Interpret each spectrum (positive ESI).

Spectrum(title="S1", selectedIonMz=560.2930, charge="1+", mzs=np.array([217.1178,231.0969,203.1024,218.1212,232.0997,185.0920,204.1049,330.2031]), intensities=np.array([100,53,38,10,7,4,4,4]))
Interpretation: Likely formula C24H41N5O10 ([M+H]+, ion C24H42N5O10+). Likely class: Polypeptides. Estimated probability 0.99. Eluted at 2.8 min.
Structure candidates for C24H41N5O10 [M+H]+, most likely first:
- CCC(C)C(NC(=O)C(CCC(=O)O)NC(=O)C(N)C(C)O)C(=O)N1CCCC1C(=O)NC(C(=O)O)C(C)O (in silico) 12%
- CC(C)CC(NC(=O)C(CCC(=O)O)NC(=O)C(N)C(C)O)C(=O)N1CCCC1C(=O)NC(C(=O)O)C(C)O (in silico) 7%
- not listed 81%
Assigned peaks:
- 185.0920 = C8H13N2O3+
- 203.1024 = C8H15N2O4+
- 217.1178 = C9H17N2O4+
- 231.0969 = C9H15N2O5+

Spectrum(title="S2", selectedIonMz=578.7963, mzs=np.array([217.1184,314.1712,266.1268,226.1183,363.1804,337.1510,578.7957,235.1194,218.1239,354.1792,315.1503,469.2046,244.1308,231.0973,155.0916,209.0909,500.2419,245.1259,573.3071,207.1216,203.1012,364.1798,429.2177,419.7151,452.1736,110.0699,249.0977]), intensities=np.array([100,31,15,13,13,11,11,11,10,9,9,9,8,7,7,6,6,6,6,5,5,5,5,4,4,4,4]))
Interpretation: Not annotated. Eluted at 2.8 min.

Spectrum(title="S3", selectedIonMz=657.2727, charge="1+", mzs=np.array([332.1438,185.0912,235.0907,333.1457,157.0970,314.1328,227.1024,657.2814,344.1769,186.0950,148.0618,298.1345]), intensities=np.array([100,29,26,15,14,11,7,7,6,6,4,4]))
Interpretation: The ion is C27H41N6O13+. Likely class: Peptidomimetics. Estimated probability 0.96. Eluted at 2.8 min.
Assigned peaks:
- 148.0618 = C6H6N5+
- 157.0970 = C7H13N2O2+
- 185.0912 = C8H13N2O3+
- 314.1328 = C13H20N3O6+

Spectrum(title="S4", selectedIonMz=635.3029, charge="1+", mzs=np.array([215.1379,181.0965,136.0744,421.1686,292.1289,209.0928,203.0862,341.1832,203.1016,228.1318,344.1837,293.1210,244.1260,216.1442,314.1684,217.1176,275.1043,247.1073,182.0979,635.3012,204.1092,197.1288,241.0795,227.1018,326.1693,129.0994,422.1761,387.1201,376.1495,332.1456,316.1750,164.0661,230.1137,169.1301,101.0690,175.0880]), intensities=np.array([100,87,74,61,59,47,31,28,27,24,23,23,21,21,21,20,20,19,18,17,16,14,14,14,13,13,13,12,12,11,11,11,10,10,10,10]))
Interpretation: Likely formula C29H42N6O10 ([M+H]+, ion C29H43N6O10+). Likely class: Carboxylic acids and derivatives. Estimated probability 0.92. Eluted at 2.8 min.
Structure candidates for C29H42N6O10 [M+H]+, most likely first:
- CC(C)C(NC(=O)C1CCCN1C(=O)C(CCC(=O)O)NC(=O)C(CCC(N)=O)NC(=O)C(N)Cc1ccc(O)cc1)C(=O)O (in silico) 21%
- not listed 79%
Assigned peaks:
- 136.0744 = C8H10NO+
- 164.0661 = C4H10N3O4+
- 181.0965 = C9H13N2O2+
- 197.1288 = C10H17N2O2+
- 215.1379 = C10H19N2O3+
- 228.1318 = C10H18N3O3+
- 241.0795 = C10H13N2O5+
- 247.1073 = C13H15N2O3+
- 314.1684 = C14H24N3O5+
- 326.1693 = C15H24N3O5+
- 341.1832 = C20H25N2O3+
- 376.1495 = C18H22N3O6+
- 635.3012 = C29H43N6O10+ precursor

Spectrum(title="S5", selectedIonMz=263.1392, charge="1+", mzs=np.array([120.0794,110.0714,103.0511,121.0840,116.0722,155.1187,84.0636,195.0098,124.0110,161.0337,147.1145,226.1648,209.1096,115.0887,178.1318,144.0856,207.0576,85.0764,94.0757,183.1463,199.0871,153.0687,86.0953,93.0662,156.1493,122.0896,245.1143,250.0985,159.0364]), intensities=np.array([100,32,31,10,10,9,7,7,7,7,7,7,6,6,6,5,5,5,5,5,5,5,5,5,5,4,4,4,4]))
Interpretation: Likely formula C14H18N2O3 ([M+H]+, ion C14H19N2O3+). Likely class: Carboxylic acids and derivatives. Estimated probability 0.91. Eluted at 2.9 min.
Assigned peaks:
- 85.0764 = C4H9N2+
- 86.0953 = C5H12N+
- 93.0662 = C2H9N2O2+
- 120.0794 = C8H10N+
- 153.0687 = C12H9+
- 161.0337 = C8H5N2O2+
- 199.0871 = C12H11N2O+

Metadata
Sample origin: Staphylococcus aureus
Acquired on: impact
Strain: TCH1516
Method: positive polarity, MS2
Medium: RPMI + 10% LB
Time: 0.5 h
Study: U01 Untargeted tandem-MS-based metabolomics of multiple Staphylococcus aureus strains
